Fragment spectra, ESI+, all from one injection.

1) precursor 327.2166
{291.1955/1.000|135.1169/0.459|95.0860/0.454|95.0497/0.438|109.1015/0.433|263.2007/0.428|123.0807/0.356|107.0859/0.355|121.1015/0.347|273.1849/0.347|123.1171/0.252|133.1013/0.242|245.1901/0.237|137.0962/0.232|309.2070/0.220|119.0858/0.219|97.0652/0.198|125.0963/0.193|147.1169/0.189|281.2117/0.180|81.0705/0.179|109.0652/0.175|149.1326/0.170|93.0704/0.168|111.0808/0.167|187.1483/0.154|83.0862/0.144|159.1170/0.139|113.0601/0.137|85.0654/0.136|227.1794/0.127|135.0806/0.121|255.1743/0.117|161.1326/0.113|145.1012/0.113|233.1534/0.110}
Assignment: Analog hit: FA 18:2;O3 | [M+H-H2O]+ | delta +15.9949 | +O. 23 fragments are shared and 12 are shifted. That gives C18H31O5+. Treat the relationship as a lead only. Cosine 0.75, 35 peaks. RT 8.5 min.
Annotated peaks: m/z 309.2070 C18H29O4+ (loss of H2O); m/z 291.1955 C18H27O3+ (loss of 2 H2O); m/z 273.1849 C18H25O2+ (loss of 3 H2O); m/z 255.1743 C18H23O+ (loss of H8O4); m/z 245.1901 C17H25O+ (loss of CH6O4); m/z 161.1326 C12H17+; m/z 159.1170 C12H15+; m/z 149.1326 C11H17+; m/z 147.1169 C11H15+; m/z 145.1012 C11H13+; m/z 137.0962 C9H13O+; m/z 135.1169 C10H15+; m/z 135.0806 C9H11O+; m/z 133.1013 C10H13+; m/z 125.0963 C8H13O+; m/z 123.1171 C9H15+; m/z 119.0858 C9H11+; m/z 113.0601 C6H9O2+; m/z 111.0808 C7H11O+; m/z 109.1015 C8H13+; m/z 109.0652 C7H9O+; m/z 107.0859 C8H11+; m/z 97.0652 C6H9O+; m/z 95.0860 C7H11+; m/z 95.0497 C6H7O+; m/z 93.0704 C7H9+; m/z 85.0654 C5H9O+; m/z 83.0862 C6H11+; m/z 81.0705 C6H9+

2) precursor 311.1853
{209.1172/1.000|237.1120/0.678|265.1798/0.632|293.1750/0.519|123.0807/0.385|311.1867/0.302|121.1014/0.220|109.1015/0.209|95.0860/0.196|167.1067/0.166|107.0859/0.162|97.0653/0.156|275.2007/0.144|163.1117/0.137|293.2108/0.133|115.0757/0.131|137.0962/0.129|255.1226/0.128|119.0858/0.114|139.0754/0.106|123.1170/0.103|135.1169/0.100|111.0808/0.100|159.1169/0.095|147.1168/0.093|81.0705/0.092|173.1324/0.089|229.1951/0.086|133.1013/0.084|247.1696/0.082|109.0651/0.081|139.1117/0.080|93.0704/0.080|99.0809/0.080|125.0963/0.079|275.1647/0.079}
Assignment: Ion formula C17H27O5+; adduct and structure open. Confidence 0.99. RT 8.5 min.
Annotated peaks: m/z 311.1867 C17H27O5+ (precursor); m/z 293.1750 C17H25O4+ (loss of H2O); m/z 275.1647 C17H23O3+ (loss of 2 H2O); m/z 265.1798 C16H25O3+ (loss of CH2O2); m/z 255.1226 C13H19O5+ (loss of C4H8); m/z 247.1696 C16H23O2+ (loss of CH2O2 + H2O); m/z 237.1120 C13H17O4+ (loss of C4H10O); m/z 209.1172 C12H17O3+; m/z 173.1324 C13H17+; m/z 167.1067 C10H15O2+; m/z 163.1117 C11H15O+; m/z 159.1169 C12H15+; m/z 147.1168 C11H15+; m/z 139.1117 C9H15O+; m/z 139.0754 C8H11O2+; m/z 137.0962 C9H13O+; m/z 135.1169 C10H15+; m/z 133.1013 C10H13+; m/z 125.0963 C8H13O+; m/z 123.1170 C9H15+; m/z 119.0858 C9H11+; m/z 115.0757 C6H11O2+; m/z 111.0808 C7H11O+; m/z 109.1015 C8H13+; m/z 109.0651 C7H9O+; m/z 107.0859 C8H11+; m/z 99.0809 C6H11O+; m/z 97.0653 C6H9O+; m/z 95.0860 C7H11+; m/z 93.0704 C7H9+; m/z 81.0705 C6H9+

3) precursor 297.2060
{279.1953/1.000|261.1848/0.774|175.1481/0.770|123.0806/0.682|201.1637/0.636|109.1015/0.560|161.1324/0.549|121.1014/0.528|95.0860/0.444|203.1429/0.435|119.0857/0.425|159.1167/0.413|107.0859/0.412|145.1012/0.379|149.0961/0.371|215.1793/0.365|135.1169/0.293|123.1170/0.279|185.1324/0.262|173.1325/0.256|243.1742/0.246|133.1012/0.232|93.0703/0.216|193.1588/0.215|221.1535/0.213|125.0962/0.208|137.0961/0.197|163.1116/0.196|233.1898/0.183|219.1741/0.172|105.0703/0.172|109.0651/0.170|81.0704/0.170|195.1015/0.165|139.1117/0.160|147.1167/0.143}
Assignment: Ion formula C17H29O4+; adduct and structure open. Confidence 0.97. RT 8.6 min.
Annotated peaks: m/z 279.1953 C17H27O3+ (loss of H2O); m/z 261.1848 C17H25O2+ (loss of 2 H2O); m/z 243.1742 C17H23O+ (loss of 3 H2O); m/z 233.1898 C16H25O+ (loss of CH2O2 + H2O); m/z 221.1535 C14H21O2+ (loss of C3H8O2); m/z 219.1741 C15H23O+ (loss of C2H6O3); m/z 215.1793 C16H23+ (loss of CH6O4); m/z 203.1429 C14H19O+ (loss of C3H10O3); m/z 201.1637 C15H21+ (loss of C2H8O4); m/z 195.1015 C11H15O3+; m/z 193.1588 C13H21O+; m/z 185.1324 C14H17+; m/z 175.1481 C13H19+; m/z 163.1116 C11H15O+; m/z 161.1324 C12H17+; m/z 159.1167 C12H15+; m/z 149.0961 C10H13O+; m/z 147.1167 C11H15+; m/z 145.1012 C11H13+; m/z 139.1117 C9H15O+; m/z 137.0961 C9H13O+; m/z 135.1169 C10H15+; m/z 133.1012 C10H13+; m/z 125.0962 C8H13O+; m/z 123.1170 C9H15+; m/z 119.0857 C9H11+; m/z 109.1015 C8H13+; m/z 109.0651 C7H9O+; m/z 107.0859 C8H11+; m/z 105.0703 C8H9+; m/z 95.0860 C7H11+; m/z 93.0703 C7H9+; m/z 81.0704 C6H9+

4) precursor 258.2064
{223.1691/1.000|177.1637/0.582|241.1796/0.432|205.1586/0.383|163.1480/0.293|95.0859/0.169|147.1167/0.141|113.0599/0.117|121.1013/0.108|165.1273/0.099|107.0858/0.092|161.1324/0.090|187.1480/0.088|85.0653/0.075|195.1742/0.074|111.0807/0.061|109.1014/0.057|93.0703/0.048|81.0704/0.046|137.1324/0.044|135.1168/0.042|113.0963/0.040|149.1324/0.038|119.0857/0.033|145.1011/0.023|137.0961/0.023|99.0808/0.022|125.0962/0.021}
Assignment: Likely formula C14H24O3 ([M+NH4]+, ion C14H28NO3+). Confidence 0.98. RT 8.6 min.
Annotated peaks: m/z 241.1796 C14H25O3+ (loss of NH3); m/z 223.1691 C14H23O2+ (loss of H2O + NH3); m/z 205.1586 C14H21O+ (loss of 2 H2O + NH3); m/z 195.1742 C13H23O+ (loss of CH5NO2); m/z 187.1480 C14H19+ (loss of H9NO3); m/z 177.1637 C13H21+ (loss of CH7NO3); m/z 165.1273 C11H17O+ (loss of C3H11NO2); m/z 163.1480 C12H19+ (loss of C2H9NO3); m/z 161.1324 C12H17+ (loss of C2H11NO3); m/z 147.1167 C11H15+; m/z 137.1324 C10H17+; m/z 135.1168 C10H15+; m/z 113.0963 C7H13O+; m/z 113.0599 C6H9O2+; m/z 111.0807 C7H11O+; m/z 109.1014 C8H13+; m/z 107.0858 C8H11+; m/z 95.0859 C7H11+; m/z 93.0703 C7H9+; m/z 85.0653 C5H9O+; m/z 81.0704 C6H9+

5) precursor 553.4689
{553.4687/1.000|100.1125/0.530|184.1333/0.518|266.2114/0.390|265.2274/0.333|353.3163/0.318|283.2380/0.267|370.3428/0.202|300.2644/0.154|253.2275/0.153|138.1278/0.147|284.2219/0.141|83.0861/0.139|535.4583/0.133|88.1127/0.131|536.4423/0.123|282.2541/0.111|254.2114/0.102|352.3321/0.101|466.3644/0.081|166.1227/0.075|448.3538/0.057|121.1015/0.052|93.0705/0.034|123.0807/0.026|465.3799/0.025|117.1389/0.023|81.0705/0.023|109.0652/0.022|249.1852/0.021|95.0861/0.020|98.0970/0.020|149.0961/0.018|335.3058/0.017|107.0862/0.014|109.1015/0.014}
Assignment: Likely formula C31H60N4O4 ([M+H]+, ion C31H61N4O4+). Confidence 0.74. RT 8.7 min.
Annotated peaks: m/z 553.4687 C31H61N4O4+ (precursor); m/z 536.4423 C31H58N3O4+ (loss of NH3); m/z 535.4583 C31H59N4O3+ (loss of H2O); m/z 466.3644 C26H48N3O4+ (loss of C5H13N); m/z 465.3799 C26H49N4O3+ (loss of C5H12O); m/z 370.3428 C21H44N3O2+; m/z 353.3163 C21H41N2O2+; m/z 352.3321 C21H42N3O+; m/z 300.2644 C16H34N3O2+; m/z 284.2219 C16H30NO3+; m/z 283.2380 C16H31N2O2+; m/z 282.2541 C16H32N3O+; m/z 266.2114 C16H28NO2+; m/z 265.2274 C16H29N2O+; m/z 254.2114 C15H28NO2+; m/z 253.2275 C15H29N2O+; m/z 249.1852 C16H25O2+; m/z 184.1333 C10H18NO2+; m/z 166.1227 C10H16NO+; m/z 138.1278 C9H16N+; m/z 117.1389 C6H17N2+; m/z 109.0652 C7H9O+; m/z 100.1125 C6H14N+; m/z 93.0705 C7H9+; m/z 88.1127 C5H14N+; m/z 83.0861 C6H11+; m/z 81.0705 C6H9+

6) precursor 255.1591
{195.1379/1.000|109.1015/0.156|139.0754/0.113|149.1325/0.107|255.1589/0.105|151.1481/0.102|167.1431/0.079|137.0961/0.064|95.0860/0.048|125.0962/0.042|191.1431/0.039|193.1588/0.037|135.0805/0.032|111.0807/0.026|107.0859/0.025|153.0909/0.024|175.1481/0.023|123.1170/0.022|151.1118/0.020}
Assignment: Ion formula C14H23O4+; adduct and structure open. Confidence 0.99. RT 8.5 min.
Annotated peaks: m/z 255.1589 C14H23O4+ (precursor); m/z 195.1379 C12H19O2+ (loss of C2H4O2); m/z 167.1431 C11H19O+ (loss of C3H4O3); m/z 151.1481 C11H19+; m/z 149.1325 C11H17+; m/z 139.0754 C8H11O2+; m/z 137.0961 C9H13O+; m/z 125.0962 C8H13O+; m/z 109.1015 C8H13+; m/z 95.0860 C7H11+

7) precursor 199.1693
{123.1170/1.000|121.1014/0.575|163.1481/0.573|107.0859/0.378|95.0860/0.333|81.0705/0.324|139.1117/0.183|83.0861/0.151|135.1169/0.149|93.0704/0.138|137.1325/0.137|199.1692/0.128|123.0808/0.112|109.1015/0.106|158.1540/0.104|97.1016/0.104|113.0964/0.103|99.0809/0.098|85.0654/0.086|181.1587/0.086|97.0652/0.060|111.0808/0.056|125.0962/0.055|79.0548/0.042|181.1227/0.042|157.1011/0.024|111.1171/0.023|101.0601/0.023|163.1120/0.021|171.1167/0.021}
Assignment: Likely formula C12H22O2 ([M+H]+, ion C12H23O2+). Confidence 0.82. RT 8.4 min.
Annotated peaks: m/z 199.1692 C12H23O2+ (precursor); m/z 181.1587 C12H21O+ (loss of H2O); m/z 163.1481 C12H19+ (loss of 2 H2O); m/z 139.1117 C9H15O+ (loss of C3H8O); m/z 137.1325 C10H17+ (loss of C2H6O2); m/z 135.1169 C10H15+ (loss of C2H8O2); m/z 125.0962 C8H13O+ (loss of C4H10O); m/z 123.1170 C9H15+ (loss of C3H8O2); m/z 113.0964 C7H13O+ (loss of C5H10O); m/z 111.0808 C7H11O+ (loss of C5H12O); m/z 109.1015 C8H13+ (loss of C4H10O2); m/z 107.0859 C8H11+ (loss of C4H12O2); m/z 99.0809 C6H11O+; m/z 97.1016 C7H13+; m/z 97.0652 C6H9O+; m/z 95.0860 C7H11+; m/z 93.0704 C7H9+; m/z 85.0654 C5H9O+; m/z 83.0861 C6H11+; m/z 81.0705 C6H9+; m/z 79.0548 C6H7+

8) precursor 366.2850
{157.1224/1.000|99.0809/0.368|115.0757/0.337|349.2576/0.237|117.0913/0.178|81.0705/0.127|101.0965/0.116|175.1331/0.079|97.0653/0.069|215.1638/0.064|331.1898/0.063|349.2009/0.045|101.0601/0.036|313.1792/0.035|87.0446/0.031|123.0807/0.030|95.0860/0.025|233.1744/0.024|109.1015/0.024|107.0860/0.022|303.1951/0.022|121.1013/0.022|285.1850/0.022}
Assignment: Likely formula C18H36O6 ([M+NH4]+, ion C18H40NO6+). Confidence 0.91. RT 8.4 min.
Annotated peaks: m/z 175.1331 C9H19O3+; m/z 157.1224 C9H17O2+; m/z 117.0913 C6H13O2+; m/z 115.0757 C6H11O2+; m/z 101.0965 C6H13O+; m/z 99.0809 C6H11O+; m/z 97.0653 C6H9O+; m/z 81.0705 C6H9+
Structure candidates for C18H36O6 [M+NH4]+, most likely first: CC1COC(C)COC(C)COC(C)COC(C)COC(C)CO1 7%; 1,5,9,13,17,21-hexaoxacyclotetracosane, C1COCCCOCCCOCCCOCCCOCCCOC1 4%; C=CCOCC(C)OCC(C)OCC(C)OCC(C)OCC(C)O 4%; other 85%

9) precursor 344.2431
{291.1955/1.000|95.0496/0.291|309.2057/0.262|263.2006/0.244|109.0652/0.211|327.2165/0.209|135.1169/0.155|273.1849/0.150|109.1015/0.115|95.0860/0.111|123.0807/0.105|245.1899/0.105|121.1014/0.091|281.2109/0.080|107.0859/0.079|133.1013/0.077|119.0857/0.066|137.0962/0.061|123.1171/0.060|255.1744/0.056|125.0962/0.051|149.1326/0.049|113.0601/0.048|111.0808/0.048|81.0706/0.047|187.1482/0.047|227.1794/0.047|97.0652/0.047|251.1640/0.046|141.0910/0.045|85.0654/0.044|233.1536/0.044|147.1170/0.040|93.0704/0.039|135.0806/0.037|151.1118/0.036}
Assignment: Level 3: related to the [M+NH4]+ ion of Nephrosteranic acid, CCCCCCCCCCCC1OC(=O)C(C)C1C(=O)O, with +CO (+27.9949 Da). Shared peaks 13, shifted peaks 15. Likely C18H30O5, observed as [M+NH4]+. The scaffold is a hypothesis. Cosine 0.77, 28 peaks. RT 8.5 min.
Annotated peaks: m/z 327.2165 C18H31O5+ (loss of NH3); m/z 291.1955 C18H27O3+ (loss of 2 H2O + NH3); m/z 281.2109 C17H29O3+ (loss of CH5NO2); m/z 273.1849 C18H25O2+ (loss of H9NO3); m/z 263.2006 C17H27O2+ (loss of CH7NO3); m/z 245.1899 C17H25O+ (loss of CH9NO4); m/z 151.1118 C10H15O+; m/z 147.1170 C11H15+; m/z 137.0962 C9H13O+; m/z 135.1169 C10H15+; m/z 135.0806 C9H11O+; m/z 133.1013 C10H13+; m/z 125.0962 C8H13O+; m/z 123.1171 C9H15+; m/z 119.0857 C9H11+; m/z 111.0808 C7H11O+; m/z 109.1015 C8H13+; m/z 109.0652 C7H9O+; m/z 107.0859 C8H11+; m/z 97.0652 C6H9O+; m/z 95.0860 C7H11+; m/z 95.0496 C6H7O+; m/z 93.0704 C7H9+; m/z 85.0654 C5H9O+; m/z 81.0706 C6H9+

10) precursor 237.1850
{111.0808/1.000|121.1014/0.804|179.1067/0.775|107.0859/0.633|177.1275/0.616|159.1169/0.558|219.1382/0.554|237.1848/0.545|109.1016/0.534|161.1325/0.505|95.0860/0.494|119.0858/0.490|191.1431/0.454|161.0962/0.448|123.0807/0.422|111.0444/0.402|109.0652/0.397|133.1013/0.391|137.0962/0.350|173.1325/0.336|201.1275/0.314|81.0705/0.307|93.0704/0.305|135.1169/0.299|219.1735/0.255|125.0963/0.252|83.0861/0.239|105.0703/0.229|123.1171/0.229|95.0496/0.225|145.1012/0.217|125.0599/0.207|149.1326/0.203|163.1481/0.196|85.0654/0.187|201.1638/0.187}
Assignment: Ion formula C15H25O2+; adduct and structure open. Confidence 1.00. RT 8.5 min.
Annotated peaks: m/z 237.1848 C15H25O2+ (precursor); m/z 201.1638 C15H21+ (loss of 2 H2O); m/z 191.1431 C13H19O+ (loss of C2H6O); m/z 179.1067 C11H15O2+ (loss of C4H10); m/z 177.1275 C12H17O+ (loss of C3H8O); m/z 173.1325 C13H17+ (loss of C2H8O2); m/z 163.1481 C12H19+ (loss of C3H6O2); m/z 161.1325 C12H17+ (loss of C3H8O2); m/z 159.1169 C12H15+ (loss of C3H10O2); m/z 149.1326 C11H17+ (loss of C4H8O2); m/z 137.0962 C9H13O+; m/z 135.1169 C10H15+; m/z 133.1013 C10H13+; m/z 125.0963 C8H13O+; m/z 125.0599 C7H9O2+; m/z 123.1171 C9H15+; m/z 119.0858 C9H11+; m/z 111.0808 C7H11O+; m/z 111.0444 C6H7O2+; m/z 109.1016 C8H13+; m/z 109.0652 C7H9O+; m/z 107.0859 C8H11+; m/z 105.0703 C8H9+; m/z 95.0860 C7H11+; m/z 95.0496 C6H7O+; m/z 93.0704 C7H9+; m/z 85.0654 C5H9O+; m/z 83.0861 C6H11+; m/z 81.0705 C6H9+

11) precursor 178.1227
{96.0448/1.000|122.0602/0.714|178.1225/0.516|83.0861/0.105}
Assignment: Ion formula C11H16NO+; adduct and structure open. Possibly formed in the source. Confidence 0.99. RT 8.4 min.
Annotated peaks: m/z 178.1225 C11H16NO+ (precursor); m/z 122.0602 C7H8NO+ (loss of C4H8); m/z 96.0448 C5H6NO+ (loss of C6H10); m/z 83.0861 C6H11+ (loss of C5H5NO)

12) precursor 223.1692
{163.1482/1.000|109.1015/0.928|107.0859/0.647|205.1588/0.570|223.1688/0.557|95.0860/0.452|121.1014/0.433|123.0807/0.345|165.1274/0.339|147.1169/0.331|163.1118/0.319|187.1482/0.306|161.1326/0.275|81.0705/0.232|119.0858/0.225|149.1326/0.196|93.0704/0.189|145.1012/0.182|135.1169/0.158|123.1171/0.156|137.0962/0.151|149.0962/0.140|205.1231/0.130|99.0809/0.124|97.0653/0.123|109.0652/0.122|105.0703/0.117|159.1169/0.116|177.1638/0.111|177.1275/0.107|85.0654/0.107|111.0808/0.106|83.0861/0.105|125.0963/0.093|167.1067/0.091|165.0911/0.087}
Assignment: Ion formula C14H23O2+; adduct and structure open. Confidence 1.00. RT 8.4 min.
Annotated peaks: m/z 223.1688 C14H23O2+ (precursor); m/z 205.1588 C14H21O+ (loss of H2O); m/z 187.1482 C14H19+ (loss of 2 H2O); m/z 177.1638 C13H21+ (loss of CH2O2); m/z 177.1275 C12H17O+ (loss of C2H6O); m/z 167.1067 C10H15O2+ (loss of C4H8); m/z 165.1274 C11H17O+ (loss of C3H6O); m/z 165.0911 C10H13O2+ (loss of C4H10); m/z 163.1482 C12H19+ (loss of C2H4O2); m/z 163.1118 C11H15O+ (loss of C3H8O); m/z 161.1326 C12H17+ (loss of C2H6O2); m/z 159.1169 C12H15+ (loss of C2H8O2); m/z 149.1326 C11H17+ (loss of C3H6O2); m/z 149.0962 C10H13O+ (loss of C4H10O); m/z 147.1169 C11H15+ (loss of C3H8O2); m/z 145.1012 C11H13+ (loss of C3H10O2); m/z 137.0962 C9H13O+ (loss of C5H10O); m/z 135.1169 C10H15+ (loss of C4H8O2); m/z 125.0963 C8H13O+ (loss of C6H10O); m/z 123.1171 C9H15+; m/z 119.0858 C9H11+; m/z 111.0808 C7H11O+; m/z 109.1015 C8H13+; m/z 109.0652 C7H9O+; m/z 107.0859 C8H11+; m/z 105.0703 C8H9+; m/z 99.0809 C6H11O+; m/z 97.0653 C6H9O+; m/z 95.0860 C7H11+; m/z 93.0704 C7H9+; m/z 85.0654 C5H9O+; m/z 83.0861 C6H11+; m/z 81.0705 C6H9+

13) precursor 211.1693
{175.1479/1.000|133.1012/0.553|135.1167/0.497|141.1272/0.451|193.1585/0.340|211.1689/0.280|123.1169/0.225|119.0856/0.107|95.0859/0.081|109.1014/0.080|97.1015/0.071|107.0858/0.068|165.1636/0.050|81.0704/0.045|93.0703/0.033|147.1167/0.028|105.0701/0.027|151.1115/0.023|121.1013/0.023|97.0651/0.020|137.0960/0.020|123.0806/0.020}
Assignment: Likely formula C13H22O2 ([M+H]+, ion C13H23O2+). Confidence 0.94. RT 8.6 min.
Annotated peaks: m/z 211.1689 C13H23O2+ (precursor); m/z 193.1585 C13H21O+ (loss of H2O); m/z 175.1479 C13H19+ (loss of 2 H2O); m/z 165.1636 C12H21+ (loss of CH2O2); m/z 141.1272 C9H17O+ (loss of C4H6O); m/z 135.1167 C10H15+ (loss of C3H8O2); m/z 133.1012 C10H13+ (loss of C3H10O2); m/z 123.1169 C9H15+ (loss of C4H8O2); m/z 109.1014 C8H13+; m/z 107.0858 C8H11+; m/z 97.1015 C7H13+; m/z 95.0859 C7H11+; m/z 81.0704 C6H9+

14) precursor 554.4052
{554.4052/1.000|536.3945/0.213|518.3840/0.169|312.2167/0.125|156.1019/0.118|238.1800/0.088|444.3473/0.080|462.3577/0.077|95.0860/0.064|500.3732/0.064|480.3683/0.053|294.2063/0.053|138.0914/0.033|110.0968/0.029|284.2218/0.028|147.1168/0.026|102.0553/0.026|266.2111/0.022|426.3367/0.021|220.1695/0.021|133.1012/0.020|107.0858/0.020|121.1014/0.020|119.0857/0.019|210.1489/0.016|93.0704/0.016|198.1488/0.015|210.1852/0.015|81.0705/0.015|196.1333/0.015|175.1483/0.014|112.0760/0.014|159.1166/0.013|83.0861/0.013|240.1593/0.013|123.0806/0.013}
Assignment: Ion formula C31H56NO7+; adduct and structure open. Confidence 0.91. RT 8.5 min.
Annotated peaks: m/z 554.4052 C31H56NO7+ (precursor); m/z 536.3945 C31H54NO6+ (loss of H2O); m/z 518.3840 C31H52NO5+ (loss of 2 H2O); m/z 500.3732 C31H50NO4+ (loss of 3 H2O); m/z 480.3683 C28H50NO5+ (loss of C3H6O2); m/z 462.3577 C28H48NO4+ (loss of C3H8O3); m/z 444.3473 C28H46NO3+; m/z 426.3367 C28H44NO2+; m/z 312.2167 C17H30NO4+; m/z 294.2063 C17H28NO3+; m/z 284.2218 C16H30NO3+; m/z 266.2111 C16H28NO2+; m/z 240.1593 C13H22NO3+; m/z 238.1800 C14H24NO2+; m/z 220.1695 C14H22NO+; m/z 210.1852 C13H24NO+; m/z 210.1489 C12H20NO2+; m/z 198.1488 C11H20NO2+; m/z 196.1333 C11H18NO2+; m/z 175.1483 C13H19+; m/z 159.1166 C12H15+; m/z 156.1019 C8H14NO2+; m/z 147.1168 C11H15+; m/z 138.0914 C8H12NO+; m/z 133.1012 C10H13+; m/z 119.0857 C9H11+; m/z 112.0760 C6H10NO+; m/z 110.0968 C7H12N+; m/z 107.0858 C8H11+; m/z 102.0553 C4H8NO2+; m/z 95.0860 C7H11+; m/z 93.0704 C7H9+; m/z 83.0861 C6H11+; m/z 81.0705 C6H9+

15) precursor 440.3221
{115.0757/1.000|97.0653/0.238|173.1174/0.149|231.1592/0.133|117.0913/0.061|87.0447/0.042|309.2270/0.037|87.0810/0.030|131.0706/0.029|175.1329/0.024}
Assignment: Likely formula C21H42O8 ([M+NH4]+, ion C21H46NO8+). Confidence 0.96. RT 8.4 min.
Annotated peaks: m/z 231.1592 C12H23O4+; m/z 173.1174 C9H17O3+; m/z 117.0913 C6H13O2+; m/z 115.0757 C6H11O2+; m/z 97.0653 C6H9O+; m/z 87.0447 C4H7O2+
Structure candidates for C21H42O8 [M+NH4]+, most likely first: CC(O)COC(C)COC(C)COC(C)COC(C)COC(C)COCC1CO1 (in silico) 13%; other 87%

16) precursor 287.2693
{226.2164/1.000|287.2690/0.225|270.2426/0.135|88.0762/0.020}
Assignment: Likely formula C16H34N2O2 ([M+H]+, ion C16H35N2O2+). Confidence 0.99. RT 8.5 min.
Annotated peaks: m/z 287.2690 C16H35N2O2+ (precursor); m/z 270.2426 C16H32NO2+ (loss of NH3); m/z 226.2164 C14H28NO+ (loss of C2H7NO)
Structure candidates for C16H34N2O2 [M+H]+, most likely first: N-[2-(2-hydroxyethylamino)ethyl]dodecanamide, CCCCCCCCCCCC(=O)NCCNCCO 46%; other 54%

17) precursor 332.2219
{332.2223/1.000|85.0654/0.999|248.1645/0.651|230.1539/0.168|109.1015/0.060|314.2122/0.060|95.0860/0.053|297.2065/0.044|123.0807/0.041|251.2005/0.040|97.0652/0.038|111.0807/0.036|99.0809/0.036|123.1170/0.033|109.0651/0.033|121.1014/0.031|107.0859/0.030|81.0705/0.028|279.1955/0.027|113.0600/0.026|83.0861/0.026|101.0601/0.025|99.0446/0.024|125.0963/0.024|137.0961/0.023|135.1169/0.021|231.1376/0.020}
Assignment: Ion formula C20H30NO3+; adduct and structure open. Confidence 1.00. RT 8.4 min.
Annotated peaks: m/z 332.2223 C20H30NO3+ (precursor); m/z 314.2122 C20H28NO2+ (loss of H2O); m/z 248.1645 C15H22NO2+ (loss of C5H8O); m/z 230.1539 C15H20NO+; m/z 109.1015 C8H13+; m/z 95.0860 C7H11+; m/z 85.0654 C5H9O+

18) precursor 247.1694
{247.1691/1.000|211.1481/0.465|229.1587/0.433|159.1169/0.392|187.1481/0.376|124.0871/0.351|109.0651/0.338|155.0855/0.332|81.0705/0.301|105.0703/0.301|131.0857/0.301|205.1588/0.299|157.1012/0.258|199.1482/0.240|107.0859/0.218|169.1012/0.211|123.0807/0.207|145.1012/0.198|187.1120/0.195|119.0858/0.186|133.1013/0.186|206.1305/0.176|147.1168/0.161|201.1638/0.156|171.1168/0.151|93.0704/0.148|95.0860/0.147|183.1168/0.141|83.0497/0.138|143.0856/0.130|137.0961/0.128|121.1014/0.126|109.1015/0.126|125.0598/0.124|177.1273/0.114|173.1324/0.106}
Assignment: Ion formula C16H23O2+; adduct and structure open. Confidence 0.99. RT 8.6 min.
Annotated peaks: m/z 247.1691 C16H23O2+ (precursor); m/z 229.1587 C16H21O+ (loss of H2O); m/z 211.1481 C16H19+ (loss of 2 H2O); m/z 206.1305 C13H18O2+•; m/z 205.1588 C14H21O+ (loss of C2H2O); m/z 201.1638 C15H21+ (loss of CH2O2); m/z 199.1482 C15H19+ (loss of CH4O2); m/z 187.1481 C14H19+ (loss of C2H4O2); m/z 187.1120 C13H15O+ (loss of C3H8O); m/z 183.1168 C14H15+ (loss of C2H8O2); m/z 177.1273 C12H17O+ (loss of C4H6O); m/z 173.1324 C13H17+ (loss of C3H6O2); m/z 171.1168 C13H15+ (loss of C3H8O2); m/z 169.1012 C13H13+ (loss of C3H10O2); m/z 159.1169 C12H15+ (loss of C4H8O2); m/z 157.1012 C12H13+ (loss of C4H10O2); m/z 147.1168 C11H15+; m/z 145.1012 C11H13+; m/z 143.0856 C11H11+; m/z 137.0961 C9H13O+; m/z 133.1013 C10H13+; m/z 131.0857 C10H11+; m/z 125.0598 C7H9O2+; m/z 119.0858 C9H11+; m/z 109.1015 C8H13+; m/z 109.0651 C7H9O+; m/z 107.0859 C8H11+; m/z 105.0703 C8H9+; m/z 95.0860 C7H11+; m/z 93.0704 C7H9+; m/z 83.0497 C5H7O+; m/z 81.0705 C6H9+

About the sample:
Study organism: Bacillariophyta
Acquired on: Q Exactive
Preparation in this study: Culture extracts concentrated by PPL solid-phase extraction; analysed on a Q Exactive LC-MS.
Sample metadata: extract: PPL solid-phase extraction
Study: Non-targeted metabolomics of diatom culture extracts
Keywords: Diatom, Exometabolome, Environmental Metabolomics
